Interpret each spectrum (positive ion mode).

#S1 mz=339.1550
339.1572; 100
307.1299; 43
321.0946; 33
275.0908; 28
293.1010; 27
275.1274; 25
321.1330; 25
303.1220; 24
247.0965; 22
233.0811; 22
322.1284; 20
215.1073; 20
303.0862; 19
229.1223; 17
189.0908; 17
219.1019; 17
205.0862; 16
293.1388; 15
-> The ion is C16H23N2O6+. Another ion of the same compound would help confirm this. (p = 0.92). It comes off at 633 s.
Fragment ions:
189.0908 C12H13O2+
205.0862 C12H13O3+
215.1073 C14H15O2+
219.1019 C13H15O3+
229.1223 C15H17O2+
233.0811 C13H13O4+
247.0965 C14H15O4+ (loss of C2H8N2O2)
275.0908 C15H15O5+ (loss of CH8N2O)
307.1299 C15H19N2O5+ (loss of CH4O)
322.1284 C16H20NO6+ (loss of NH3)
339.1572 C16H23N2O6+ (precursor)

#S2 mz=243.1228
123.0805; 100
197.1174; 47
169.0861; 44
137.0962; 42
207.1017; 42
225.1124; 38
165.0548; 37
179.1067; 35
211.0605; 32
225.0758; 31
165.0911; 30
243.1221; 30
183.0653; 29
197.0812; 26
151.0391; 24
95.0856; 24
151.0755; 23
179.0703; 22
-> Likely formula C12H18O5 ([M+H]+, ion C12H19O5+). (p = 0.84). It comes off at 632 s.
Fragment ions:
95.0856 C7H11+
123.0805 C8H11O+
137.0962 C9H13O+
151.0755 C9H11O2+ (loss of C3H8O3)
165.0548 C9H9O3+ (loss of C3H10O2)
165.0911 C10H13O2+ (loss of C2H6O3)
169.0861 C9H13O3+ (loss of C3H6O2)
179.0703 C10H11O3+ (loss of C2H8O2)
179.1067 C11H15O2+ (loss of CH2O2 + H2O)
183.0653 C9H11O4+ (loss of C3H8O)
197.0812 C10H13O4+ (loss of C2H6O)
197.1174 C11H17O3+ (loss of CH2O2)
207.1017 C12H15O3+ (loss of 2 H2O)
225.1124 C12H17O4+ (loss of H2O)
243.1221 C12H19O5+ (precursor)

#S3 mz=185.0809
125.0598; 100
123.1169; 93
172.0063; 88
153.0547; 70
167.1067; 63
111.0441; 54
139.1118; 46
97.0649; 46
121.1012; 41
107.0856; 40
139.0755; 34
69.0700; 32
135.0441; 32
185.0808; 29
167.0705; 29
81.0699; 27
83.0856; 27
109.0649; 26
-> The ion is C9H13O4+. (p = 0.99). It comes off at 635 s.
Fragment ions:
69.0700 C5H9+
81.0699 C6H9+
83.0856 C6H11+
97.0649 C6H9O+ (loss of C3H4O3)
107.0856 C8H11+ (loss of CH2O4)
109.0649 C7H9O+ (loss of C2H4O3)
111.0441 C6H7O2+ (loss of C3H6O2)
125.0598 C7H9O2+ (loss of C2H4O2)
135.0441 C8H7O2+ (loss of CH6O2)
139.0755 C8H11O2+ (loss of CH2O2)
153.0547 C8H9O3+ (loss of CH4O)
167.0705 C9H11O3+ (loss of H2O)
185.0808 C9H13O4+ (precursor)

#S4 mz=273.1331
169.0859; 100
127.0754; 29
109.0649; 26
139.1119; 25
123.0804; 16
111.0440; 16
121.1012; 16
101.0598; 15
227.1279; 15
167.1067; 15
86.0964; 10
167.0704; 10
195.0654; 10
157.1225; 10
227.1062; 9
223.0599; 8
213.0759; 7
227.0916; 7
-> Formula C13H20O6 ([M+H]+), rings plus double bonds: 4. No structure assigned. It comes off at 629 s.
Fragment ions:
101.0598 C5H9O2+
109.0649 C7H9O+
111.0440 C6H7O2+
121.1012 C9H13+
123.0804 C8H11O+
127.0754 C7H11O2+
139.1119 C9H15O+
157.1225 C9H17O2+
167.0704 C9H11O3+
167.1067 C10H15O2+
169.0859 C9H13O3+
195.0654 C10H11O4+ (loss of C3H10O2)
213.0759 C10H13O5+ (loss of C3H8O)
227.0916 C11H15O5+ (loss of C2H6O)
227.1279 C12H19O4+ (loss of CH2O2)

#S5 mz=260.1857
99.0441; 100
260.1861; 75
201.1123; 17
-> The ion is C13H26NO4+. (p = 1.00). It comes off at 628 s.
Fragment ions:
99.0441 C5H7O2+
201.1123 C10H17O4+ (loss of C3H9N)
260.1861 C13H26NO4+ (precursor)
Ranked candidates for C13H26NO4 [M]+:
[4-carboxy-3-(3-methylbutanoyloxy)butyl]-trimethylazanium, CC(C)CC(=O)OC(CC[N+](C)(C)C)CC(=O)O (9%)
(4-carboxy-3-pentanoyloxybutyl)-trimethylazanium, CCCCC(=O)OC(CC[N+](C)(C)C)CC(=O)O (5%)
none of these (86%)

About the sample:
Source given for the study: environmental samples
Study design: Interlaboratory comparison of LC-MS/MS analysis of marine dissolved organic matter (PPL solid-phase extracted) and algae extracts. Several labs analysed the same sample set: seawater DOM (M), algae extract (A) and algae-DOM mixtures (A5M, A15M, A45M).
Run details: material: algae extract 15% in marine DOM; method: laboratory 24; extract: PPL solid-phase extraction
Study: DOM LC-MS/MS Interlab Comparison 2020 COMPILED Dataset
